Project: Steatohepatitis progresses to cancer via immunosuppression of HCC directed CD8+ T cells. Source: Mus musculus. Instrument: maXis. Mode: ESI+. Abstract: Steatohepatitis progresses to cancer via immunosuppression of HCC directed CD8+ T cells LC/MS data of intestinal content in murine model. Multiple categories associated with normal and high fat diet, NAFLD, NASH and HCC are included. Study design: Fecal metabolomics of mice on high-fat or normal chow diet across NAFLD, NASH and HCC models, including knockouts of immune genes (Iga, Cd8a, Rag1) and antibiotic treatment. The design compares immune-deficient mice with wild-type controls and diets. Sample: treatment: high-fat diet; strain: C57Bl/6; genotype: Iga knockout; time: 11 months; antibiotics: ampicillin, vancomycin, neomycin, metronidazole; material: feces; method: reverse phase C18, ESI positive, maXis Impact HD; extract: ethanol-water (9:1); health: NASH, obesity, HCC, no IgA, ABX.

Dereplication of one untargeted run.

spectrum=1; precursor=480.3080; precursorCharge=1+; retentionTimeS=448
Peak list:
339.289 | 100 (C21H39O3+)
340.293 | 20
480.308 | 10 (precursor)
//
Lipid: LPE 18:1 (C23H46NO7P, [M+H]+).

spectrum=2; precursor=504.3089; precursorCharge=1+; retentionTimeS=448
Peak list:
83.087 | 6 (C6H11+)
104.107 | 9 (C5H14NO+)
119.086 | 7 (C9H11+)
129.059 | 4
173.019 | 4
184.073 | 15 (C5H15NO4P+)
198.050 | 5
216.064 | 5
240.100 | 4
289.253 | 7 (C20H33O+)
332.290 | 7
339.291 | 4 (C21H39O3+)
361.273 | 19 (C23H37O3+)
363.253 | 4 (C22H35O4+)
363.289 | 64 (C23H39O3+)
364.293 | 17
484.291 | 7
486.298 | 25 (C25H45NO6P+ (H2O lost))
487.305 | 8
496.339 | 13
502.293 | 26
504.310 | 100 (precursor)
//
Ion formula C25H47NO7P+; adduct and structure open. Class: Glycerophospholipids. Confidence 0.91.

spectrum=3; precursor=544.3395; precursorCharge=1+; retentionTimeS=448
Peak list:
104.107 | 9 (C5H14NO+)
184.074 | 100 (C5H15NO4P+)
542.320 | 6
544.339 | 55 (precursor)
//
Fragments are those of a lysophosphatidylcholine. Mass fits LPC 20:4, C28H50NO7P, as [M+H]+.

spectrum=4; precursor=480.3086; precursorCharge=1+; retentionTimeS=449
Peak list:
339.290 | 100 (C21H39O3+)
340.292 | 21
480.308 | 12 (precursor)
//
[M+H]+ of LPE 18:1, C23H46NO7P (rule-based lipid annotation). The chain is known only by its carbons and double bonds.

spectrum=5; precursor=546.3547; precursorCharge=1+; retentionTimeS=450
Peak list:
104.107 | 17 (C5H14NO+)
125.000 | 5 (C2H6O4P+)
184.074 | 100 (C5H15NO4P+)
185.078 | 6
544.338 | 38
546.354 | 77 (precursor)
//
Fragments are those of a lysophosphatidylcholine. Mass fits LPC 20:3, C28H52NO7P, as [M+H]+.

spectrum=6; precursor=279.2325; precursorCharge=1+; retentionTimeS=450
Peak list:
81.070 | 27 (C6H9+)
85.064 | 7 (C5H9O+)
94.072 | 7
95.086 | 29 (C7H11+)
109.103 | 30 (C8H13+)
118.920 | 8
122.988 | 9
123.118 | 35 (C9H15+)
136.932 | 9
137.101 | 15
137.134 | 15
139.115 | 10
149.002 | 8
163.144 | 9
167.109 | 13
173.130 | 7
184.072 | 8
208.973 | 11
209.155 | 13 (C13H21O2+ (C5H10 lost))
210.160 | 15
261.216 | 14
279.231 | 100 (precursor)
//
Ion formula C18H31O2+; adduct and structure open. Confidence 1.00.

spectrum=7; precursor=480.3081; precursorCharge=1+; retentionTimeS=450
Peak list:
339.289 | 100 (C21H39O3+)
340.292 | 19
480.307 | 11 (precursor)
//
lysophosphatidylethanolamine; LPE 18:1; C23H46NO7P; [M+H]+.

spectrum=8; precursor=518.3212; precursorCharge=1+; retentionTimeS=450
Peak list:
86.097 | 7 (C5H12N+)
104.107 | 32 (C5H14NO+)
124.999 | 5
146.982 | 7 (C2H5NaO4P+)
184.074 | 77
313.274 | 8 (C19H37O3+)
459.248 | 58 (C21H41NaO7P+ (C3H9N lost))
460.253 | 11
515.314 | 6
515.818 | 8
518.320 | 100 (precursor)
//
Ion formula C24H50NNaO7P+; adduct and structure open. Confidence 1.00.

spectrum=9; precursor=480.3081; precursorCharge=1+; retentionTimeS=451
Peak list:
339.290 | 100 (C21H39O3+)
340.293 | 20
480.309 | 13 (precursor)
//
Fragments are those of a lysophosphatidylethanolamine. Mass fits LPE 18:1, C23H46NO7P, as [M+H]+.

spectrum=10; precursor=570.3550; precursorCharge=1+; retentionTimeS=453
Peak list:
104.107 | 13 (C5H14NO+)
184.073 | 100 (C5H15NO4P+)
185.076 | 5
509.266 | 14
510.264 | 6
568.337 | 37
570.354 | 40 (precursor)
//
Level 3: LPC 22:5 | C30H52NO7P | [M+H]+.

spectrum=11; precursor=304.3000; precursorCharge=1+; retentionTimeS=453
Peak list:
85.101 | 5 (C6H13+)
91.056 | 14 (C7H7+)
136.934 | 4
150.137 | 4
172.144 | 4
173.136 | 5
185.049 | 5
196.950 | 5
200.045 | 5
212.238 | 48 (C14H30N+ (C7H8 lost))
230.067 | 4
231.090 | 5
245.117 | 4
247.088 | 5
265.134 | 6
267.157 | 5
267.916 | 5
278.067 | 5
292.154 | 5
294.155 | 5
302.307 | 5
304.300 | 100 (precursor)
//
Ion formula C21H38N+; adduct and structure open. Confidence 0.98.

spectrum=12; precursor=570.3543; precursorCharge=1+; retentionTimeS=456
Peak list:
104.107 | 14 (C5H14NO+)
124.998 | 5
126.024 | 5
184.074 | 100 (C5H15NO4P+)
185.075 | 5
187.148 | 5 (C14H19+)
371.173 | 5
509.267 | 14
552.337 | 8
554.349 | 6
568.337 | 46
570.354 | 70 (precursor)
//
Lipid: LPC 22:5 (C30H52NO7P, [M+H]+).

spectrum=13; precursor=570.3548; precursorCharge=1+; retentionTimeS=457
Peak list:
104.107 | 21 (C5H14NO+)
125.000 | 4 (C2H6O4P+)
184.074 | 100 (C5H15NO4P+)
185.075 | 9
509.264 | 8
552.347 | 8 (C30H51NO6P+ (H2O lost))
568.339 | 32
570.355 | 67 (precursor)
//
[M+H]+ of LPC 22:5, C30H52NO7P (rule-based lipid annotation).

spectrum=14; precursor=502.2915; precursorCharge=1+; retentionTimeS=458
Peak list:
121.101 | 7 (C9H13+)
136.080 | 8
164.009 | 5 (C2H8NNaO4P+)
184.072 | 9
186.080 | 5
195.004 | 6
299.095 | 5
304.159 | 7
339.289 | 19
342.112 | 5
361.271 | 22 (C21H38NaO3+)
362.280 | 6 (C19H41NO3P+)
363.292 | 8
459.247 | 55 (C21H41NaO7P+ (C2H5N lost))
460.258 | 8
461.255 | 5
484.280 | 7 (C23H44NNaO6P+ (H2O lost))
484.310 | 6
486.299 | 6
499.353 | 10
500.373 | 7
502.292 | 100 (precursor)
//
Ion formula C23H46NNaO7P+; adduct and structure open. Confidence 0.98.

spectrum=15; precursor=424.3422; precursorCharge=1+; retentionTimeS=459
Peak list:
83.087 | 1 (C6H11+)
85.028 | 20 (C4H5O2+)
121.103 | 2
123.119 | 1
139.109 | 1
144.104 | 2
161.134 | 1 (C12H17+)
185.131 | 1 (C14H17+)
203.184 | 1
219.216 | 1
253.142 | 1 (C14H21O4+)
263.244 | 1
313.232 | 1
422.324 | 3
424.342 | 100 (precursor)
//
Ion formula C25H46NO4+; adduct and structure open. Class: Fatty Acyls. Confidence 0.98.

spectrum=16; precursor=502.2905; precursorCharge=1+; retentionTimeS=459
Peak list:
184.072 | 8
203.181 | 5 (C15H23+)
323.253 | 4
339.287 | 11
340.294 | 4
357.290 | 5
359.300 | 4
361.273 | 23 (C21H38NaO3+)
362.270 | 5
363.292 | 15
441.235 | 8 (C21H39NaO6P+ (C2H7NO lost))
459.248 | 48 (C21H41NaO7P+ (C2H5N lost))
460.247 | 10 (C20H40NNaO7P+ (C3H6 lost))
475.210 | 6
485.316 | 4
486.310 | 7
499.286 | 4
499.371 | 16
499.800 | 6
500.353 | 4
500.371 | 6
502.289 | 100 (precursor)
//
Ion formula C23H46NNaO7P+; adduct and structure open. Confidence 0.95.

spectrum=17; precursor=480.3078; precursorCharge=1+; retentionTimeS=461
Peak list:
216.064 | 4
308.294 | 8 (C20H38NO+)
339.289 | 77 (C21H39O3+)
340.293 | 17
419.256 | 5 (C21H40O6P+ (C2H7NO lost))
462.297 | 24 (C23H45NO6P+ (H2O lost))
463.302 | 5
480.308 | 100 (precursor)
//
Fragments are those of a lysophosphatidylethanolamine. Mass fits LPE 18:1, C23H46NO7P, as [M+H]+.

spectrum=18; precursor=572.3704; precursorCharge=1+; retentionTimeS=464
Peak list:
124.999 | 6 (C2H6O4P+)
184.074 | 100 (C5H15NO4P+)
185.077 | 8
570.352 | 15
572.370 | 42 (precursor)
//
Level 3: LPC 22:4 | C30H54NO7P | [M+H]+.

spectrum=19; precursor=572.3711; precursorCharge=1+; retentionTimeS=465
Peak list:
125.000 | 7 (C2H6O4P+)
184.073 | 100 (C5H15NO4P+)
185.077 | 6
570.356 | 10
572.369 | 47 (precursor)
//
Level 3: LPC 22:4 | C30H54NO7P | [M+H]+. Double-bond position and branching are not determined.

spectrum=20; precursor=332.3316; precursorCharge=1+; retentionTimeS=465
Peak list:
93.069 | 5 (C7H9+)
119.085 | 100 (C9H11+)
184.071 | 4
205.158 | 5
212.239 | 24
310.127 | 4
330.300 | 4
332.332 | 78 (precursor)
//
Ion formula C23H42N+; adduct and structure open. Confidence 0.94.

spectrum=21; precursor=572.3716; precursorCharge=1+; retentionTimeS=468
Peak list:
125.002 | 7
184.074 | 100 (C5H15NO4P+)
185.075 | 7
570.355 | 10
572.371 | 56 (precursor)
//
lysophosphatidylcholine; LPC 22:4; C30H54NO7P; [M+H]+.

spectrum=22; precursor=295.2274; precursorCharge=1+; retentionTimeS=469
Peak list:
81.069 | 14 (C6H9+)
95.048 | 9 (C6H7O+)
99.079 | 14 (C6H11O+)
100.086 | 14
105.070 | 10 (C8H9+)
135.054 | 8
135.117 | 12 (C10H15+)
145.100 | 11
146.095 | 8
153.140 | 12
161.134 | 12 (C12H17+)
165.013 | 11
171.115 | 8
171.137 | 9 (C10H19O2+)
177.130 | 12
199.148 | 9 (C15H19+ (C3H12O3 lost))
209.153 | 11 (C13H21O2+ (C5H10O lost))
273.163 | 10
275.209 | 11
277.218 | 100 (C18H29O2+ (H2O lost))
278.222 | 32
295.227 | 36 (precursor)
//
Ion formula C18H31O3+; adduct and structure open. Confidence 0.98.

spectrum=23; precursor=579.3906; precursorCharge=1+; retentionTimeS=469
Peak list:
95.085 | 7 (C7H11+)
133.100 | 8 (C10H13+)
135.117 | 7 (C10H15+)
147.115 | 7
159.030 | 13 (C6H7O5+)
175.148 | 6 (C13H19+)
177.039 | 10 (C6H9O6+)
205.158 | 7 (C14H21O+)
241.196 | 9 (C18H25+)
255.210 | 14 (C19H27+)
259.207 | 14 (C18H27O+)
311.236 | 6 (C22H31O+)
367.337 | 62 (C27H43+)
368.342 | 20
369.343 | 7
385.345 | 100 (C27H45O+)
386.351 | 20
387.343 | 7
561.375 | 9 (C33H53O7+ (H2O lost))
576.361 | 8
577.351 | 6
577.399 | 8
//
Ion formula C33H55O8+; adduct and structure open. Confidence 0.99.

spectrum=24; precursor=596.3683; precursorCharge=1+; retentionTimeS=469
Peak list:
86.097 | 8 (C5H12N+)
104.107 | 22 (C5H14NO+)
121.105 | 5
148.000 | 7
161.097 | 5 (C11H13O+)
184.074 | 80 (C5H15NO4P+)
367.343 | 7
462.268 | 4
498.295 | 7 (C26H45NO6P+ (C6H10O lost))
535.270 | 6
575.340 | 5
576.362 | 5
578.337 | 5
580.370 | 4
581.364 | 5
582.377 | 7
593.341 | 11
593.403 | 4
594.290 | 4
594.352 | 14
594.406 | 8
596.372 | 100 (precursor)
//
LPC 24:6, C32H54NO7P, [M+H]+; lysophosphatidylcholine by its class-specific fragments.

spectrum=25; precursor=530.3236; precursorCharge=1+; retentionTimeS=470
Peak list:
95.089 | 5
119.087 | 3 (C9H11+)
126.022 | 5
133.098 | 3
135.116 | 4 (C10H15+)
147.118 | 4 (C11H15+)
197.079 | 4 (C10H13O4+)
205.156 | 5
249.179 | 4
279.229 | 3
305.161 | 5
358.309 | 4
386.315 | 4
387.292 | 4 (C25H39O3+)
389.304 | 55 (C25H41O3+)
390.308 | 14
510.308 | 5
512.313 | 16 (C27H47NO6P+ (H2O lost))
513.315 | 5
527.336 | 4
528.326 | 6
530.324 | 100 (precursor)
//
Fragments are those of a lysophosphatidylethanolamine. Mass fits LPE 22:4, C27H48NO7P, as [M+H]+.
